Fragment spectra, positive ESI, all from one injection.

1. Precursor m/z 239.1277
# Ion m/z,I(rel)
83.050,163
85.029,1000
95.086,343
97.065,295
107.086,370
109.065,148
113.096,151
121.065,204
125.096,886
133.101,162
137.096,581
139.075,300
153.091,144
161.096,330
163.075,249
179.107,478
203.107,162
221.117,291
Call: Ion C13H19O4+, likely [M+H]+ of C13H18O4; structure open. Elutes at 5.3 min.

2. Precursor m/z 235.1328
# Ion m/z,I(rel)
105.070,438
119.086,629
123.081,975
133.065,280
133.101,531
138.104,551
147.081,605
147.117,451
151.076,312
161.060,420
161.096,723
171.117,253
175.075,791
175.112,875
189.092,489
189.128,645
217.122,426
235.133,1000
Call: Composition C14H19O3+; not identified further. Elutes at 5.3 min.

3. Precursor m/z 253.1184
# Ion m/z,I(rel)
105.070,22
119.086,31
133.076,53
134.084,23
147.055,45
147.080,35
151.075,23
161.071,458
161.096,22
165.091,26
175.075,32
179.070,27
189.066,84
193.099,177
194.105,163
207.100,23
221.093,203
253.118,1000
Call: Ion C12H17N2O4+, likely [M+H]+ of C12H16N2O4; structure open. Elutes at 4.9 min.
Possible structures for C12H16N2O4 [M+H]+ (probability): methyl 3-[5-(3-methoxy-3-oxopropyl)pyrazin-2-yl]propanoate, COC(=O)CCc1cnc(CCC(=O)OC)cn1 (11%); other (89%)

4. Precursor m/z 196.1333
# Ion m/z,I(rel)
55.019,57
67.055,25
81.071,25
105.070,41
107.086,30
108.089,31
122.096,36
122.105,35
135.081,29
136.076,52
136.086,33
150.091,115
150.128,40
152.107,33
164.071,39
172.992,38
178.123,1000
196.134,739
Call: Composition C11H18NO2+; not identified further. Elutes at 5.3 min.

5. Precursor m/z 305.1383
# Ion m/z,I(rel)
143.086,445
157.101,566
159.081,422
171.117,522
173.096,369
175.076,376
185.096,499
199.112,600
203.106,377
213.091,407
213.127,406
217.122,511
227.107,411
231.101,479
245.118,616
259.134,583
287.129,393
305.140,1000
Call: Composition C17H21O5+; not identified further. Elutes at 5.3 min.

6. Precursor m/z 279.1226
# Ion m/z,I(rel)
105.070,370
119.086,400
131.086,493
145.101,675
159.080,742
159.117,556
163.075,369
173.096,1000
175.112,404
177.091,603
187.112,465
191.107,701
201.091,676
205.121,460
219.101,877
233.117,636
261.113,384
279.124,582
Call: Composition C15H19O5+; not identified further. Elutes at 5.4 min.

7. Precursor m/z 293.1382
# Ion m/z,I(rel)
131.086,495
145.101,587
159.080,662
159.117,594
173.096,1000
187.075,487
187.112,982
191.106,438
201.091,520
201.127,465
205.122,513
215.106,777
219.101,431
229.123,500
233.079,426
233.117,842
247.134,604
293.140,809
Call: Composition C16H21O5+; not identified further. Elutes at 5.2 min.

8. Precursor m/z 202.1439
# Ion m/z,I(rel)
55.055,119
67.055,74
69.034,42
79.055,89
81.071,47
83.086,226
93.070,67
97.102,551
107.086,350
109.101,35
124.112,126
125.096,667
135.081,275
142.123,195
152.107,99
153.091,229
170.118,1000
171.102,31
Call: Ion C10H20NO3+, likely [M+H]+ of C10H19NO3; structure open. Class: Fatty Acyls. Elutes at 4.8 min.
Possible structures for C10H19NO3 [M+H]+ (probability): methyl 9-amino-9-oxononanoate, COC(=O)CCCCCCCC(N)=O (42%); 10-amino-10-oxodecanoic acid, NC(=O)CCCCCCCCC(=O)O (3%); 8-amino-3,6-dimethyl-8-oxooctanoic acid, CC(CCC(C)CC(=O)O)CC(N)=O (3%); other (52%)

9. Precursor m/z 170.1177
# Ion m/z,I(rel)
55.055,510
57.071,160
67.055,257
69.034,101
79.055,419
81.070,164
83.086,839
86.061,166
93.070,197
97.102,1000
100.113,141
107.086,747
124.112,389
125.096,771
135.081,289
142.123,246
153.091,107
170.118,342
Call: Level 3: related to the [M+H-H2O]+ ion of Azelaic acid, O=C(O)CCCCCCCC(=O)O, with +HN -O (-0.9840 Da). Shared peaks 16, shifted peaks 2. That gives C9H16NO2+. The formula is firmer than the structure. Co-elutes with scan 8, which gives this ion as a fragment: possibly formed in the source. Elutes at 4.8 min.

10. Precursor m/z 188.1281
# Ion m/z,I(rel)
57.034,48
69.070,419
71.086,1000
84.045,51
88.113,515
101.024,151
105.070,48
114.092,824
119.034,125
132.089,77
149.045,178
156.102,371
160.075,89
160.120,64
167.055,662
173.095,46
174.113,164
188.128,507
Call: Ion C9H18NO3+, likely [M+H]+ of C9H17NO3; structure open. Elutes at 4.6 min.

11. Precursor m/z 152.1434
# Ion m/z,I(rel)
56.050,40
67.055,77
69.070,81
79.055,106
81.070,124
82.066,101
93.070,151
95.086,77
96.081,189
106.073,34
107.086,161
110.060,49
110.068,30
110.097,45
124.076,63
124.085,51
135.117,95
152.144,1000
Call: Composition C10H18N+; not identified further. Elutes at 5.2 min.

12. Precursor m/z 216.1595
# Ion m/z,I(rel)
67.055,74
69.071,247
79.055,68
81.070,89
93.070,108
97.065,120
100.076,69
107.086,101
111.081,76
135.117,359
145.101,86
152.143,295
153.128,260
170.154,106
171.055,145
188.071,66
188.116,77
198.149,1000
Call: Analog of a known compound (CCCC(C)CC(CN)CC(=O)O); mass difference +27.9949, +CO. 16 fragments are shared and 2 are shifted. Formula C11H21NO3, [M+H]+. The link is tentative. Elutes at 5.2 min.

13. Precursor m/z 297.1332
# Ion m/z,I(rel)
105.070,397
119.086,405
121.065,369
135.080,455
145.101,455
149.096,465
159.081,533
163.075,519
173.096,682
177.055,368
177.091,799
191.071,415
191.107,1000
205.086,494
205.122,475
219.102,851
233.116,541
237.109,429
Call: Ion C15H21O6+, likely [M+H]+ of C15H20O6; structure open. Elutes at 4.7 min.

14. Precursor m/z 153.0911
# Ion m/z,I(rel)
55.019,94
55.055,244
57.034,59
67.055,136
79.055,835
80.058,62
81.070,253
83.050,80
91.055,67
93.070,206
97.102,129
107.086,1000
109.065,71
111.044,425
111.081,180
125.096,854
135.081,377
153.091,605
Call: Composition C9H13O2+; not identified further. May be an in-source fragment. Elutes at 4.8 min.

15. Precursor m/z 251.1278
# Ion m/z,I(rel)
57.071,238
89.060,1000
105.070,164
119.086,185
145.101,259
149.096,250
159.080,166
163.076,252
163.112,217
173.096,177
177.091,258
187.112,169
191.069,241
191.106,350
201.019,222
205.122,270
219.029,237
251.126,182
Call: Ion C14H19O4+, likely [M+H]+ of C14H18O4; structure open. Elutes at 4.8 min.
Possible structures for C14H18O4 [M+H]+ (probability): Penicillone A, CC1C2CCC(=O)C3C(=O)C1(C)C(=O)C(C)(O)C32 (8%); CC1=C(C)C(=O)C(C(C)(C)CC(=O)O)=C(C)C1=O (6%); Cc1occ2c1C1OC(=O)C(C)C1CCC2(C)O (3%); other (83%)

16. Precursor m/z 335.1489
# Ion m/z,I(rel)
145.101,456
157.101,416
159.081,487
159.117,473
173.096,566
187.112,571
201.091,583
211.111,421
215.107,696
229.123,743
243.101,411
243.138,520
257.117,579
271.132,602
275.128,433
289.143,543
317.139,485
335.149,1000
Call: Composition C18H23O6+; not identified further. Elutes at 5.3 min.

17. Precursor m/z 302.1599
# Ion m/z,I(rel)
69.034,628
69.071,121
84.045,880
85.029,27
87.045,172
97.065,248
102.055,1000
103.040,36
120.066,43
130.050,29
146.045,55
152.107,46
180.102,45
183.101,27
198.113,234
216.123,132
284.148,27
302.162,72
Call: Composition C14H24NO6+; not identified further. Elutes at 4.9 min.

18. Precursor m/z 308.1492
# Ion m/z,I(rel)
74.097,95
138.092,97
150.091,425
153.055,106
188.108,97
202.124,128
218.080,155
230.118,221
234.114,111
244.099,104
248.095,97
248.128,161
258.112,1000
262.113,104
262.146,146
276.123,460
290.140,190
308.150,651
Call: Ion C16H22NO5+, likely [M+H]+ of C16H21NO5; structure open. Elutes at 5.0 min.

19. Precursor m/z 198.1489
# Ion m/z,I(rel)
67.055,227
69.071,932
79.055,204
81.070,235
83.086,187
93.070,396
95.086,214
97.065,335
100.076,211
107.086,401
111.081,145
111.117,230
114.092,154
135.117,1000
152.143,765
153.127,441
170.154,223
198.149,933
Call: Composition C11H20NO2+; not identified further. Elutes at 5.2 min.

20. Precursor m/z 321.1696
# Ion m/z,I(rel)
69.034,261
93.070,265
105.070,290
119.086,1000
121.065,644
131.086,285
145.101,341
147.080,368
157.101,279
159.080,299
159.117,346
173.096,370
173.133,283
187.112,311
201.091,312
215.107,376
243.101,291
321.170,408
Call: Ion C18H25O5+, likely [M+H]+ of C18H24O5; structure open. Elutes at 5.5 min.

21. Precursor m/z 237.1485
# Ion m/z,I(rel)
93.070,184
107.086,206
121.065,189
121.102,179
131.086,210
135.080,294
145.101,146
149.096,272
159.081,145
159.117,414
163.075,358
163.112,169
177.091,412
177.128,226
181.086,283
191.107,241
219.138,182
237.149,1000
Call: Ion C14H21O3+, likely [M+H]+ of C14H20O3; structure open. Elutes at 5.4 min.

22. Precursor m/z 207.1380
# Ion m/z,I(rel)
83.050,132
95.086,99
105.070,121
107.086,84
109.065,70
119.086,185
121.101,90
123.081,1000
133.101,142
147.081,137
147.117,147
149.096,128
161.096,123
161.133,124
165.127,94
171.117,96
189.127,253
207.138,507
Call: Composition C13H19O2+; not identified further. Elutes at 5.4 min.

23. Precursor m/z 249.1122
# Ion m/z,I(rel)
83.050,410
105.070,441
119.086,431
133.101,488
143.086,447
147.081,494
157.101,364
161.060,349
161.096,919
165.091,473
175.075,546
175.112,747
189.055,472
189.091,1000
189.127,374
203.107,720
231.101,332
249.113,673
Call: Composition C14H17O4+; not identified further. Elutes at 4.7 min.

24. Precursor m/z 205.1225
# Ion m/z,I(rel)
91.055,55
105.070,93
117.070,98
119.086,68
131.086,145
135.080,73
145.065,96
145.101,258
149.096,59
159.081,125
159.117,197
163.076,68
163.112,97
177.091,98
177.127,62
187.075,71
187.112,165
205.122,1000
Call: Composition C13H17O2+; not identified further. Elutes at 5.2 min.

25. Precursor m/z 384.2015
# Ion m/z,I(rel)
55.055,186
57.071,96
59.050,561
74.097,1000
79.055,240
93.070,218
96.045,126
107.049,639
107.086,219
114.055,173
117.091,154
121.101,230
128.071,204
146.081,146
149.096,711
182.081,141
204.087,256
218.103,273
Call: Composition C19H30NO7+; not identified further. Elutes at 5.5 min.

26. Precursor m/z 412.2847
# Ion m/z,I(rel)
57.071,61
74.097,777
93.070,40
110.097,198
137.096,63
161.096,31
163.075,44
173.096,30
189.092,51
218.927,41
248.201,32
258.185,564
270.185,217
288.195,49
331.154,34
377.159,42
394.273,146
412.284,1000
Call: Composition C26H38NO3+; not identified further. Elutes at 5.2 min.

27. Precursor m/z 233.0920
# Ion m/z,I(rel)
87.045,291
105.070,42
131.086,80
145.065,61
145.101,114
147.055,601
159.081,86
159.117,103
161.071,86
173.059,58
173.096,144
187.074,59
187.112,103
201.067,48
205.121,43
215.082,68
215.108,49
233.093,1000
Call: Ion C12H13N2O3+, likely [M+H]+ of C12H12N2O3; structure open. Elutes at 4.6 min.

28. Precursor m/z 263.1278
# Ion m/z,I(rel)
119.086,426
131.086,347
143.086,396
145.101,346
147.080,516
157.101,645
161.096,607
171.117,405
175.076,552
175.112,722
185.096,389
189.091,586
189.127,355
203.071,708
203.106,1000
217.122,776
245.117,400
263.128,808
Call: Composition C15H19O4+; not identified further. Elutes at 5.3 min.

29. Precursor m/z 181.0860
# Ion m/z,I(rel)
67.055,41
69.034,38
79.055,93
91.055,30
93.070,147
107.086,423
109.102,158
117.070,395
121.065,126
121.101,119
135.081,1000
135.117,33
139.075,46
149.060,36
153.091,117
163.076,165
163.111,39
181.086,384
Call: Composition C10H13O3+; not identified further. Elutes at 5.1 min.

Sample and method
Source given for the study: environmental samples
Instrument: Q Exactive HF
Preparation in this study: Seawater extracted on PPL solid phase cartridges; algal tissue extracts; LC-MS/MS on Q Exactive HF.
Setting: kelp forest site 1
Extract: PPL solid phase extraction
Material: seawater dissolved organic matter
Water position: Mid_water
Study: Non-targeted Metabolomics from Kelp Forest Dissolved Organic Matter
